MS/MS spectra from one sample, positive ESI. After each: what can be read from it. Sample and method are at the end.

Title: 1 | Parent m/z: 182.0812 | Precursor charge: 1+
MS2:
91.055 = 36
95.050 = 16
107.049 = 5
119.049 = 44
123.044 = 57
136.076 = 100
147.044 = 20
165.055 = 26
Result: Tyrosine, C9H11NO3, [M+H]+, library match (level 2). SMILES NC(Cc1ccc(O)cc1)C(=O)O. Belongs to Organic acids and derivatives > Carboxylic acids and derivatives. Energy setting: 27.5.
Assigned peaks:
91.055 = C7H7+ (loss of C2H5NO3)
95.050 = C6H7O+ (loss of C3H5NO2)
107.049 = C7H7O+ (loss of C2H5NO2)
119.049 = C8H7O+ (loss of CH5NO2)
123.044 = C7H7O2+ (loss of C2H5NO)
136.076 = C8H10NO+ (loss of CH2O2)
147.044 = C9H7O2+ (loss of H2O + NH3)
165.055 = C9H9O3+ (loss of NH3)

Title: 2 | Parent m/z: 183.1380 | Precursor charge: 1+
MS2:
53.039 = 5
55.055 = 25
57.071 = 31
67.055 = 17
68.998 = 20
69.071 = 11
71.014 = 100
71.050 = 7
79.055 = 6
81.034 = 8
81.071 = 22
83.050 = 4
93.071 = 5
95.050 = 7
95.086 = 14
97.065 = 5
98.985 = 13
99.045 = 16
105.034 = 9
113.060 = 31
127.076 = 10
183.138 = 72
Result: Ion C11H19O2+, likely [M+H]+ of C11H18O2; structure open. Energy setting: 27.5.
Assigned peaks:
53.039 = C4H5+
55.055 = C4H7+
57.071 = C4H9+
67.055 = C5H7+
68.998 = C3HO2+
69.071 = C5H9+
71.014 = C3H3O2+
71.050 = C4H7O+
79.055 = C6H7+
81.034 = C5H5O+
81.071 = C6H9+
83.050 = C5H7O+
93.071 = C7H9+ (loss of C4H10O2)
95.050 = C6H7O+ (loss of C5H12O)
95.086 = C7H11+ (loss of C4H8O2)
97.065 = C6H9O+ (loss of C5H10O)
99.045 = C5H7O2+ (loss of C6H12)
113.060 = C6H9O2+ (loss of C5H10)
127.076 = C7H11O2+ (loss of C4H8)
183.138 = precursor
Ranked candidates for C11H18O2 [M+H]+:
2-hexyl-2,3-dihydropyran-4-one, CCCCCCC1CC(=O)C=CO1, p=0.18
4-hexyl-3-hydroxycyclopent-2-en-1-one, CCCCCCC1CC(=O)C=C1O, p=0.04
3-methyl-2-pentyl-2,3-dihydropyran-4-one, CCCCCC1OC=CC(=O)C1C, p=0.04
2-methyl-2-pentyl-3H-pyran-4-one, CCCCCC1(C)CC(=O)C=CO1, p=0.04
something else, p=0.70

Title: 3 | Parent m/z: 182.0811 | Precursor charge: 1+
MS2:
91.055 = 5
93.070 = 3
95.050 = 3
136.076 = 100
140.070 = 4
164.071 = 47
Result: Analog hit: 3,4-dihydroxyphenylglycol | OCC(O)c1ccc(O)c(O)c1 | [M+H-H2O]+ | delta +29.0265 | +CH3N. Ion formula C9H12NO3+. The link is tentative. Energy setting: 27.5.
Assigned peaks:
93.070 = C7H9+ (loss of C2H3NO3)
95.050 = C6H7O+ (loss of C3H5NO2)
136.076 = C8H10NO+ (loss of CH2O2)
140.070 = C7H10NO2+ (loss of C2H2O)
164.071 = C9H10NO2+ (loss of H2O)

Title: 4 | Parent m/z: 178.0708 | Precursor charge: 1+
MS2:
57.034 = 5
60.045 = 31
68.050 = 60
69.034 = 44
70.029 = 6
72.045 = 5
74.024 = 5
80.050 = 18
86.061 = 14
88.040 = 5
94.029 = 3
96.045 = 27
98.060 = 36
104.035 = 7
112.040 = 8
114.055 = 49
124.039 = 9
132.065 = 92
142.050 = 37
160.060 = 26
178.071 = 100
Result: Ion C6H12NO5+, likely [M+H]+ of C6H11NO5; structure open. Likely class: Carboxylic acids and derivatives. Energy setting: 27.5.
Assigned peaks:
57.034 = C3H5O+
60.045 = C2H6NO+
68.050 = C4H6N+
69.034 = C4H5O+
70.029 = C3H4NO+
72.045 = C3H6NO+
74.024 = C2H4NO2+
80.050 = C5H6N+ (loss of CH6O5)
86.061 = C4H8NO+ (loss of C2H4O4)
88.040 = C3H6NO2+ (loss of C3H6O3)
96.045 = C5H6NO+ (loss of CH6O4)
98.060 = C5H8NO+ (loss of CH4O4)
104.035 = C3H6NO3+ (loss of C3H6O2)
112.040 = C5H6NO2+ (loss of CH6O3)
114.055 = C5H8NO2+ (loss of CH2O2 + H2O)
124.039 = C6H6NO2+ (loss of 3 H2O)
132.065 = C5H10NO3+ (loss of CH2O2)
142.050 = C6H8NO3+ (loss of 2 H2O)
160.060 = C6H10NO4+ (loss of H2O)
178.071 = precursor

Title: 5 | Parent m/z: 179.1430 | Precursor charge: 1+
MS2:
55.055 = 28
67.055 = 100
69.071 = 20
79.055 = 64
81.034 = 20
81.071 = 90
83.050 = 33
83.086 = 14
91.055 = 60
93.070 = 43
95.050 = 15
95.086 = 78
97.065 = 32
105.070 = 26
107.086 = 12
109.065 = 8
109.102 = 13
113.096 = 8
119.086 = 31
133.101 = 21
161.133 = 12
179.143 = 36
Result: The ion is C12H19O+. Energy setting: 27.5.
Assigned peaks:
55.055 = C4H7+
67.055 = C5H7+
69.071 = C5H9+
79.055 = C6H7+
81.034 = C5H5O+ (loss of C7H14)
81.071 = C6H9+ (loss of C6H10O)
83.050 = C5H7O+ (loss of C7H12)
83.086 = C6H11+ (loss of C6H8O)
91.055 = C7H7+ (loss of C5H12O)
93.070 = C7H9+ (loss of C5H10O)
95.050 = C6H7O+ (loss of C6H12)
95.086 = C7H11+ (loss of C5H8O)
97.065 = C6H9O+ (loss of C6H10)
105.070 = C8H9+ (loss of C4H10O)
107.086 = C8H11+ (loss of C4H8O)
109.065 = C7H9O+ (loss of C5H10)
109.102 = C8H13+ (loss of C4H6O)
113.096 = C7H13O+ (loss of C5H6)
119.086 = C9H11+ (loss of C3H8O)
133.101 = C10H13+ (loss of C2H6O)
161.133 = C12H17+ (loss of H2O)
179.143 = precursor

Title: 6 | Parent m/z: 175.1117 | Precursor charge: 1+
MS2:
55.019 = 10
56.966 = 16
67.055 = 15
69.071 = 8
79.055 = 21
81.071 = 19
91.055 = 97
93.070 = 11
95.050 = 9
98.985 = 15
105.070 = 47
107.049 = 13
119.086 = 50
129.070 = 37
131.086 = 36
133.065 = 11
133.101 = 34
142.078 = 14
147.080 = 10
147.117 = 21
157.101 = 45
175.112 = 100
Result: Level 3: related to the [M+H-2H2O]+ ion of Dihydrojasmonic Acid, CCCCCC1C(=O)CCC1CC(=O)O, with -H2 (-2.0157 Da). That gives C12H15O+. Treat the relationship as a lead only. Energy setting: 27.5.
Assigned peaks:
55.019 = C3H3O+
67.055 = C5H7+
69.071 = C5H9+
79.055 = C6H7+ (loss of C6H8O)
81.071 = C6H9+ (loss of C6H6O)
91.055 = C7H7+ (loss of C5H8O)
93.070 = C7H9+ (loss of C5H6O)
95.050 = C6H7O+ (loss of C6H8)
105.070 = C8H9+ (loss of C4H6O)
107.049 = C7H7O+ (loss of C5H8)
119.086 = C9H11+ (loss of C3H4O)
129.070 = C10H9+ (loss of C2H6O)
131.086 = C10H11+ (loss of C2H4O)
133.065 = C9H9O+ (loss of C3H6)
133.101 = C10H13+ (loss of C2H2O)
142.078 = C11H10+•
147.080 = C10H11O+ (loss of C2H4)
147.117 = C11H15+ (loss of CO)
157.101 = C12H13+ (loss of H2O)
175.112 = precursor

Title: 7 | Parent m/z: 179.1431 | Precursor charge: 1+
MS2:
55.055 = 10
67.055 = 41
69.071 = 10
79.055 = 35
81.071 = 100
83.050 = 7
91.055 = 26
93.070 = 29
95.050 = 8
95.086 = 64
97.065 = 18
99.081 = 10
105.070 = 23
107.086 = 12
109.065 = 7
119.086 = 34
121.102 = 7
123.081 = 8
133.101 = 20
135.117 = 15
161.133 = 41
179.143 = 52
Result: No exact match. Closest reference: 12-Hydroxy lauric acid, O=C(O)CCCCCCCCCCCO ([M+H-2H2O]+ 181.1587), shifted by -2.0157 (-H2). That gives C12H19O+. Treat the relationship as a lead only. Energy setting: 27.5.
Assigned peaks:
55.055 = C4H7+
67.055 = C5H7+
69.071 = C5H9+
79.055 = C6H7+
81.071 = C6H9+ (loss of C6H10O)
83.050 = C5H7O+ (loss of C7H12)
91.055 = C7H7+ (loss of C5H12O)
93.070 = C7H9+ (loss of C5H10O)
95.050 = C6H7O+ (loss of C6H12)
95.086 = C7H11+ (loss of C5H8O)
97.065 = C6H9O+ (loss of C6H10)
99.081 = C6H11O+ (loss of C6H8)
105.070 = C8H9+ (loss of C4H10O)
107.086 = C8H11+ (loss of C4H8O)
109.065 = C7H9O+ (loss of C5H10)
119.086 = C9H11+ (loss of C3H8O)
121.102 = C9H13+ (loss of C3H6O)
123.081 = C8H11O+ (loss of C4H8)
133.101 = C10H13+ (loss of C2H6O)
135.117 = C10H15+ (loss of C2H4O)
161.133 = C12H17+ (loss of H2O)
179.143 = precursor

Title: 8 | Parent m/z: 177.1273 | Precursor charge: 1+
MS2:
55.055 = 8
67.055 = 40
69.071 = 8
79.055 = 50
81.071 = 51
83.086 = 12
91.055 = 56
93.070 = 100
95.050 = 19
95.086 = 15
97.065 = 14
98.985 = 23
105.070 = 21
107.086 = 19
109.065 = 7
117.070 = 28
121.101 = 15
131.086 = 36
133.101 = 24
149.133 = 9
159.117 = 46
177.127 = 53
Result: The ion is C12H17O+. Energy setting: 27.5.
Assigned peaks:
55.055 = C4H7+
67.055 = C5H7+
69.071 = C5H9+
79.055 = C6H7+ (loss of C6H10O)
81.071 = C6H9+ (loss of C6H8O)
83.086 = C6H11+ (loss of C6H6O)
91.055 = C7H7+ (loss of C5H10O)
93.070 = C7H9+ (loss of C5H8O)
95.050 = C6H7O+ (loss of C6H10)
95.086 = C7H11+ (loss of C5H6O)
97.065 = C6H9O+ (loss of C6H8)
105.070 = C8H9+ (loss of C4H8O)
107.086 = C8H11+ (loss of C4H6O)
109.065 = C7H9O+ (loss of C5H8)
117.070 = C9H9+ (loss of C3H8O)
121.101 = C9H13+ (loss of C3H4O)
131.086 = C10H11+ (loss of C2H6O)
133.101 = C10H13+ (loss of C2H4O)
149.133 = C11H17+ (loss of CO)
159.117 = C12H15+ (loss of H2O)
177.127 = precursor

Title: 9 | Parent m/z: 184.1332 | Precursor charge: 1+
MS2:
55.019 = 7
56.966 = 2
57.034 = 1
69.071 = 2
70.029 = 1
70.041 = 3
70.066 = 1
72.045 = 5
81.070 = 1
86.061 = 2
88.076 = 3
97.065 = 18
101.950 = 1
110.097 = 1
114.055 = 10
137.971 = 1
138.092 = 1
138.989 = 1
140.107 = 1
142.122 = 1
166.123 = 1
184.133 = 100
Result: Ion C10H18NO2+, likely [M+H]+ of C10H17NO2; structure open. Energy setting: 27.5.
Assigned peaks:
55.019 = C3H3O+
57.034 = C3H5O+
69.071 = C5H9+
70.029 = C3H4NO+
70.066 = C4H8N+
72.045 = C3H6NO+
81.070 = C6H9+
86.061 = C4H8NO+ (loss of C6H10O)
88.076 = C4H10NO+ (loss of C6H8O)
97.065 = C6H9O+ (loss of C4H9NO)
110.097 = C7H12N+ (loss of C3H6O2)
114.055 = C5H8NO2+ (loss of C5H10)
138.092 = C8H12NO+ (loss of C2H6O)
140.107 = C8H14NO+ (loss of C2H4O)
142.122 = C8H16NO+ (loss of C2H2O)
166.123 = C10H16NO+ (loss of H2O)
184.133 = precursor
Ranked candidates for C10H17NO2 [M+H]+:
1-morpholin-4-ylhex-2-en-1-one, CCCC=CC(=O)N1CCOCC1 (in silico), p=0.15
something else, p=0.85

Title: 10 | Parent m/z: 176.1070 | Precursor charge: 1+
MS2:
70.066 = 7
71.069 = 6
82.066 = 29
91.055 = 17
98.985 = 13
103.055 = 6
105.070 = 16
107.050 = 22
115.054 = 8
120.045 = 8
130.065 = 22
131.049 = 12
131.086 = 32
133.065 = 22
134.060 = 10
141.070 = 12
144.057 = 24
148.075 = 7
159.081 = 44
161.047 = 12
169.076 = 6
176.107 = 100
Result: The ion is C11H14NO+. Energy setting: 27.5.
Assigned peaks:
70.066 = C4H8N+
82.066 = C5H8N+ (loss of C6H6O)
91.055 = C7H7+ (loss of C4H7NO)
103.055 = C8H7+ (loss of C3H7NO)
105.070 = C8H9+ (loss of C3H5NO)
107.050 = C7H7O+ (loss of C4H7N)
115.054 = C9H7+ (loss of C2H7NO)
120.045 = C7H6NO+ (loss of C4H8)
130.065 = C9H8N+ (loss of C2H6O)
131.049 = C9H7O+ (loss of C2H7N)
131.086 = C10H11+ (loss of CH3NO)
133.065 = C9H9O+ (loss of C2H5N)
134.060 = C8H8NO+ (loss of C3H6)
141.070 = C11H9+ (loss of H2O + NH3)
144.057 = C10H8O+•
148.075 = C9H10NO+ (loss of C2H4)
159.081 = C11H11O+ (loss of NH3)
176.107 = precursor

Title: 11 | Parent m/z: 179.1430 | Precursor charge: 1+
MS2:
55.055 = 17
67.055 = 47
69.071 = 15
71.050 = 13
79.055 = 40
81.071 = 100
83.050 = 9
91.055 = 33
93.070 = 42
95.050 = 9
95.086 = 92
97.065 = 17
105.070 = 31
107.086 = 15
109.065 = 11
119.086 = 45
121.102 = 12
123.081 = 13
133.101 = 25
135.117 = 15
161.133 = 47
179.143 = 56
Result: Level 3: related to the [M+H-2H2O]+ ion of 12-Hydroxy lauric acid, O=C(O)CCCCCCCCCCCO, with -H2 (-2.0157 Da). Ion formula C12H19O+. The link is tentative. Energy setting: 27.5.
Assigned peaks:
55.055 = C4H7+
67.055 = C5H7+
69.071 = C5H9+
71.050 = C4H7O+
79.055 = C6H7+
81.071 = C6H9+ (loss of C6H10O)
83.050 = C5H7O+ (loss of C7H12)
91.055 = C7H7+ (loss of C5H12O)
93.070 = C7H9+ (loss of C5H10O)
95.050 = C6H7O+ (loss of C6H12)
95.086 = C7H11+ (loss of C5H8O)
97.065 = C6H9O+ (loss of C6H10)
105.070 = C8H9+ (loss of C4H10O)
107.086 = C8H11+ (loss of C4H8O)
109.065 = C7H9O+ (loss of C5H10)
119.086 = C9H11+ (loss of C3H8O)
121.102 = C9H13+ (loss of C3H6O)
123.081 = C8H11O+ (loss of C4H8)
133.101 = C10H13+ (loss of C2H6O)
135.117 = C10H15+ (loss of C2H4O)
161.133 = C12H17+ (loss of H2O)
179.143 = precursor

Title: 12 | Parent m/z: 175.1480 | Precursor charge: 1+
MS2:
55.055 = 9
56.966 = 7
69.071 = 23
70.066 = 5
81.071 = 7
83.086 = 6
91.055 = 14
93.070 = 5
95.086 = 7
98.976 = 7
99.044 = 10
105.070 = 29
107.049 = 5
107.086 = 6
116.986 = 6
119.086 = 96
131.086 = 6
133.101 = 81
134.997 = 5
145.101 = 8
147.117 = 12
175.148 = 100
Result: The ion is C13H19+. Energy setting: 27.5.
Assigned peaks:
55.055 = C4H7+
69.071 = C5H9+
81.071 = C6H9+ (loss of C7H10)
83.086 = C6H11+ (loss of C7H8)
91.055 = C7H7+ (loss of C6H12)
93.070 = C7H9+ (loss of C6H10)
95.086 = C7H11+ (loss of C6H8)
105.070 = C8H9+ (loss of C5H10)
107.086 = C8H11+ (loss of C5H8)
119.086 = C9H11+ (loss of C4H8)
131.086 = C10H11+ (loss of C3H8)
133.101 = C10H13+ (loss of C3H6)
145.101 = C11H13+ (loss of C2H6)
147.117 = C11H15+ (loss of C2H4)
175.148 = precursor
Ranked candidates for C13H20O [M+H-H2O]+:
2,5,5-trimethyl-1,3,6,7-tetrahydronaphthalen-2-ol, CC1(O)CC=C2C(=CCCC2(C)C)C1, p=0.12
CC1=CC2=CC(O)CC(C)(C)C2CC1 (in silico), p=0.03
something else, p=0.85

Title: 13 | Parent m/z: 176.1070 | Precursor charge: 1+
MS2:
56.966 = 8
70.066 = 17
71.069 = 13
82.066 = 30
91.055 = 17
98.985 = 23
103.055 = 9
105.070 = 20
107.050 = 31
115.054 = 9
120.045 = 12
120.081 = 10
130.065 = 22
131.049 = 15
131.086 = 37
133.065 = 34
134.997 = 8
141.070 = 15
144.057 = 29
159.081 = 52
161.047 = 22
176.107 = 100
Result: The ion is C11H14NO+. Energy setting: 27.5.
Assigned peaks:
70.066 = C4H8N+
82.066 = C5H8N+ (loss of C6H6O)
91.055 = C7H7+ (loss of C4H7NO)
103.055 = C8H7+ (loss of C3H7NO)
105.070 = C8H9+ (loss of C3H5NO)
107.050 = C7H7O+ (loss of C4H7N)
115.054 = C9H7+ (loss of C2H7NO)
120.045 = C7H6NO+ (loss of C4H8)
120.081 = C8H10N+ (loss of C3H4O)
130.065 = C9H8N+ (loss of C2H6O)
131.049 = C9H7O+ (loss of C2H7N)
131.086 = C10H11+ (loss of CH3NO)
133.065 = C9H9O+ (loss of C2H5N)
141.070 = C11H9+ (loss of H2O + NH3)
144.057 = C10H8O+•
159.081 = C11H11O+ (loss of NH3)
176.107 = precursor

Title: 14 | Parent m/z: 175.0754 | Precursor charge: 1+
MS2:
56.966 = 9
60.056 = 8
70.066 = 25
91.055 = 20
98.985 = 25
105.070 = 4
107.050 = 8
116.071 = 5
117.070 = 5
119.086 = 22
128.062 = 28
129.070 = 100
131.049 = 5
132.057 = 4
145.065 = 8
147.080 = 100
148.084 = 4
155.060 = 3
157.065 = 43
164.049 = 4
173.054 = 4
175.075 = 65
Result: Precursor ion composition C11H11O2+; no structure assigned. Energy setting: 27.5.
Assigned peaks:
91.055 = C7H7+ (loss of C4H4O2)
105.070 = C8H9+ (loss of C3H2O2)
107.050 = C7H7O+ (loss of C4H4O)
117.070 = C9H9+ (loss of C2H2O2)
119.086 = C9H11+ (loss of C2O2)
128.062 = C10H8+•
129.070 = C10H9+ (loss of CH2O2)
131.049 = C9H7O+ (loss of C2H4O)
145.065 = C10H9O+ (loss of CH2O)
147.080 = C10H11O+ (loss of CO)
157.065 = C11H9O+ (loss of H2O)
175.075 = precursor

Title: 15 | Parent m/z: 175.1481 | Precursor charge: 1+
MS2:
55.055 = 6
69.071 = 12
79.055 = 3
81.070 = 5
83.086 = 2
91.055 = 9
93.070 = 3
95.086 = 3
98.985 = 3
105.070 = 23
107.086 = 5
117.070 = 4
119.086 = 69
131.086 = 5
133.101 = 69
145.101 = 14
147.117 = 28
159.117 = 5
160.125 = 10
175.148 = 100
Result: The ion is C13H19+. Energy setting: 27.5.
Assigned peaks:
55.055 = C4H7+
69.071 = C5H9+
81.070 = C6H9+ (loss of C7H10)
91.055 = C7H7+ (loss of C6H12)
93.070 = C7H9+ (loss of C6H10)
95.086 = C7H11+ (loss of C6H8)
105.070 = C8H9+ (loss of C5H10)
107.086 = C8H11+ (loss of C5H8)
117.070 = C9H9+ (loss of C4H10)
119.086 = C9H11+ (loss of C4H8)
131.086 = C10H11+ (loss of C3H8)
133.101 = C10H13+ (loss of C3H6)
145.101 = C11H13+ (loss of C2H6)
147.117 = C11H15+ (loss of C2H4)
159.117 = C12H15+ (loss of CH4)
160.125 = C12H16+•
175.148 = precursor
Ranked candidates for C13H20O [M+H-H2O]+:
2,5,5-trimethyl-1,3,6,7-tetrahydronaphthalen-2-ol, CC1(O)CC=C2C(=CCCC2(C)C)C1, p=0.12
CC1=CC2=CC(O)CC(C)(C)C2CC1 (in silico), p=0.03
something else, p=0.85

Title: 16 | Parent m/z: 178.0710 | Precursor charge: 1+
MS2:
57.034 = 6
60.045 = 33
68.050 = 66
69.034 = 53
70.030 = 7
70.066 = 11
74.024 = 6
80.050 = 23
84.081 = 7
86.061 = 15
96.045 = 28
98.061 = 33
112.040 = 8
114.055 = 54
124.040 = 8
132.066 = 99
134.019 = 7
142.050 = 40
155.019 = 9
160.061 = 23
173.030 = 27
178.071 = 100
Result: Ion C6H12NO5+, likely [M+H]+ of C6H11NO5; structure open. Likely class: Carboxylic acids and derivatives. Energy setting: 27.5.
Assigned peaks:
57.034 = C3H5O+
60.045 = C2H6NO+
68.050 = C4H6N+
69.034 = C4H5O+
70.030 = C3H4NO+
70.066 = C4H8N+
74.024 = C2H4NO2+
80.050 = C5H6N+ (loss of CH6O5)
86.061 = C4H8NO+ (loss of C2H4O4)
96.045 = C5H6NO+ (loss of CH6O4)
98.061 = C5H8NO+ (loss of CH4O4)
112.040 = C5H6NO2+ (loss of CH6O3)
114.055 = C5H8NO2+ (loss of CH2O2 + H2O)
124.040 = C6H6NO2+ (loss of 3 H2O)
132.066 = C5H10NO3+ (loss of CH2O2)
142.050 = C6H8NO3+ (loss of 2 H2O)
160.061 = C6H10NO4+ (loss of H2O)
178.071 = precursor

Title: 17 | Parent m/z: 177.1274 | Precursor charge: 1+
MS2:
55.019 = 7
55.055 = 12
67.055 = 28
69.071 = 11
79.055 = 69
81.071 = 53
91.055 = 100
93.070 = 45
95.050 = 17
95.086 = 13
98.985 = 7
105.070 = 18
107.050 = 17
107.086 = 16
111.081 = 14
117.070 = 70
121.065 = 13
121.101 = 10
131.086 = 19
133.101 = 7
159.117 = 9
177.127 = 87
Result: The ion is C12H17O+. Energy setting: 27.5.
Assigned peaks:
55.019 = C3H3O+
55.055 = C4H7+
67.055 = C5H7+
69.071 = C5H9+
79.055 = C6H7+ (loss of C6H10O)
81.071 = C6H9+ (loss of C6H8O)
91.055 = C7H7+ (loss of C5H10O)
93.070 = C7H9+ (loss of C5H8O)
95.050 = C6H7O+ (loss of C6H10)
95.086 = C7H11+ (loss of C5H6O)
105.070 = C8H9+ (loss of C4H8O)
107.050 = C7H7O+ (loss of C5H10)
107.086 = C8H11+ (loss of C4H6O)
111.081 = C7H11O+ (loss of C5H6)
117.070 = C9H9+ (loss of C3H8O)
121.065 = C8H9O+ (loss of C4H8)
121.101 = C9H13+ (loss of C3H4O)
131.086 = C10H11+ (loss of C2H6O)
133.101 = C10H13+ (loss of C2H4O)
159.117 = C12H15+ (loss of H2O)
177.127 = precursor

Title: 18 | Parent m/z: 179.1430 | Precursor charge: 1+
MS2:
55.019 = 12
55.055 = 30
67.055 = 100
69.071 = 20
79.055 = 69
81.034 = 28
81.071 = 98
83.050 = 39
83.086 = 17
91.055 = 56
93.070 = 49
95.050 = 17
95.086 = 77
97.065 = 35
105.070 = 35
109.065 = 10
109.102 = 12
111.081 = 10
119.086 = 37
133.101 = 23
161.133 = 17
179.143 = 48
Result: The ion is C12H19O+. Energy setting: 27.5.
Assigned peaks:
55.019 = C3H3O+
55.055 = C4H7+
67.055 = C5H7+
69.071 = C5H9+
79.055 = C6H7+
81.034 = C5H5O+ (loss of C7H14)
81.071 = C6H9+ (loss of C6H10O)
83.050 = C5H7O+ (loss of C7H12)
83.086 = C6H11+ (loss of C6H8O)
91.055 = C7H7+ (loss of C5H12O)
93.070 = C7H9+ (loss of C5H10O)
95.050 = C6H7O+ (loss of C6H12)
95.086 = C7H11+ (loss of C5H8O)
97.065 = C6H9O+ (loss of C6H10)
105.070 = C8H9+ (loss of C4H10O)
109.065 = C7H9O+ (loss of C5H10)
109.102 = C8H13+ (loss of C4H6O)
111.081 = C7H11O+ (loss of C5H8)
119.086 = C9H11+ (loss of C3H8O)
133.101 = C10H13+ (loss of C2H6O)
161.133 = C12H17+ (loss of H2O)
179.143 = precursor

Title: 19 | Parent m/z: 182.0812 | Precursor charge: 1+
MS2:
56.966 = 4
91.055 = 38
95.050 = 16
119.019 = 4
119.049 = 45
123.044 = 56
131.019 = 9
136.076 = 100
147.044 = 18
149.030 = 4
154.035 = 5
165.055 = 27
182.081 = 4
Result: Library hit: Tyrosine; C9H11NO3; [M+H]+; NC(Cc1ccc(O)cc1)C(=O)O. (Carboxylic acids and derivatives). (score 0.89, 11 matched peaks). Energy setting: 27.5.
Assigned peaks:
91.055 = C7H7+ (loss of C2H5NO3)
95.050 = C6H7O+ (loss of C3H5NO2)
119.049 = C8H7O+ (loss of CH5NO2)
123.044 = C7H7O2+ (loss of C2H5NO)
136.076 = C8H10NO+ (loss of CH2O2)
147.044 = C9H7O2+ (loss of H2O + NH3)
165.055 = C9H9O3+ (loss of NH3)
182.081 = precursor

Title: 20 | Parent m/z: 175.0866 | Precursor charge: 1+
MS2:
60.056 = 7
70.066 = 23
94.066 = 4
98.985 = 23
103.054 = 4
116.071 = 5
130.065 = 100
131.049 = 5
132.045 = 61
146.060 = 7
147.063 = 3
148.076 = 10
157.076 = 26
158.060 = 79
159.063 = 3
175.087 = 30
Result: Ion C10H11N2O+, likely [M+H]+ of C10H10N2O; structure open. Energy setting: 27.5.
Assigned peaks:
70.066 = C4H8N+
103.054 = C8H7+ (loss of C2H4N2O)
130.065 = C9H8N+ (loss of CH3NO)
131.049 = C9H7O+ (loss of CH4N2)
132.045 = C8H6NO+ (loss of C2H5N)
146.060 = C9H8NO+ (loss of CH3N)
148.076 = C9H10NO+ (loss of HCN)
157.076 = C10H9N2+ (loss of H2O)
158.060 = C10H8NO+ (loss of NH3)
175.087 = precursor

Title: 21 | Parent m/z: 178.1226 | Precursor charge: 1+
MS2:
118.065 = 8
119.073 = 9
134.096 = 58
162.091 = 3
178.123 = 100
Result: Ion C11H16NO+, likely [M+H]+ of C11H15NO; structure open. Energy setting: 27.5.
Assigned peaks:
118.065 = C8H8N+ (loss of C3H8O)
119.073 = C8H9N+•
134.096 = C9H12N+ (loss of C2H4O)
162.091 = C10H12NO+ (loss of CH4)
178.123 = precursor

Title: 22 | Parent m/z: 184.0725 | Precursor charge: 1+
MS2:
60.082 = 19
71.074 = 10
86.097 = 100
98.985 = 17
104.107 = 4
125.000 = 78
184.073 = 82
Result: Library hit: Phosphocholine; C5H15NO4P; [M]+; C[N+](C)(C)CCOP(=O)(O)O. (Organic nitrogen compounds / Organonitrogen compounds). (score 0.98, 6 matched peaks). Energy setting: 27.5.
Assigned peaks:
60.082 = C3H10N+ protonated trimethylamine
86.097 = C5H12N+ (loss of H3PO4)
98.985 = H4O4P+ (loss of C5H11N)
104.107 = C5H14NO+ choline
125.000 = C2H6O4P+ (loss of C3H9N)
184.073 = precursor

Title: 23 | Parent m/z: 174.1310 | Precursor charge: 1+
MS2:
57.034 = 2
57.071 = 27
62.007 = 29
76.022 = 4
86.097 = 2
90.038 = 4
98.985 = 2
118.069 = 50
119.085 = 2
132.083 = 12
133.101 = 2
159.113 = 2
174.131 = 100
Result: Ion C9H20NS+, likely [M+H]+ of C9H19NS; structure open. Energy setting: 27.5.
Assigned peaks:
57.071 = C4H9+
62.007 = CH4NS+
76.022 = C2H6NS+ (loss of C7H14)
86.097 = C5H12N+ (loss of C4H8S)
90.038 = C3H8NS+ (loss of C6H12)
118.069 = C5H12NS+ (loss of C4H8)
174.131 = precursor
Ranked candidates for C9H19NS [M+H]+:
N,N-dibutylmethanethioamide, CCCCN(C=S)CCCC, p=0.22
something else, p=0.78

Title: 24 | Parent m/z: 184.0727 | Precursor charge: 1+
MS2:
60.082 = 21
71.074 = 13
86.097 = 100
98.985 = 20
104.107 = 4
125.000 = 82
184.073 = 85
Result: C5H15NO4P, seen as [M]+. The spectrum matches Phosphocholine, C[N+](C)(C)CCOP(=O)(O)O (MSI level 2). Class: Organic nitrogen compounds / Organonitrogen compounds. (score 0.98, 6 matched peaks). Energy setting: 27.5.
Assigned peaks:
60.082 = C3H10N+ protonated trimethylamine
86.097 = C5H12N+ (loss of H3PO4)
98.985 = H4O4P+ (loss of C5H11N)
104.107 = C5H14NO+ choline
125.000 = C2H6O4P+ (loss of C3H9N)
184.073 = precursor

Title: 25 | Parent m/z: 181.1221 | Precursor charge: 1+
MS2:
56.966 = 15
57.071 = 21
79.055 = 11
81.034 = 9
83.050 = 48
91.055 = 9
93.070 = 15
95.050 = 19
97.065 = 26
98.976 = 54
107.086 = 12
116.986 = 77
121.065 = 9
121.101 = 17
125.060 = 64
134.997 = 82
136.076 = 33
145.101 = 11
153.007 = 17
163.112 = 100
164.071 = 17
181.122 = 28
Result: Ion C11H17O2+, likely [M+H]+ of C11H16O2; structure open. Energy setting: 27.5.
Assigned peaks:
57.071 = C4H9+
79.055 = C6H7+
81.034 = C5H5O+
83.050 = C5H7O+ (loss of C6H10O)
91.055 = C7H7+ (loss of C4H10O2)
93.070 = C7H9+ (loss of C4H8O2)
95.050 = C6H7O+ (loss of C5H10O)
97.065 = C6H9O+ (loss of C5H8O)
107.086 = C8H11+ (loss of C3H6O2)
121.065 = C8H9O+ (loss of C3H8O)
121.101 = C9H13+ (loss of C2H4O2)
125.060 = C7H9O2+ (loss of C4H8)
145.101 = C11H13+ (loss of 2 H2O)
163.112 = C11H15O+ (loss of H2O)
181.122 = precursor

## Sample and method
Species named by the depositors: Cucurbita moschata
Acquired on: Q Exactive
Study: Reference metabolome of Cucurbita moschata, several tissues, redundant spectra removed
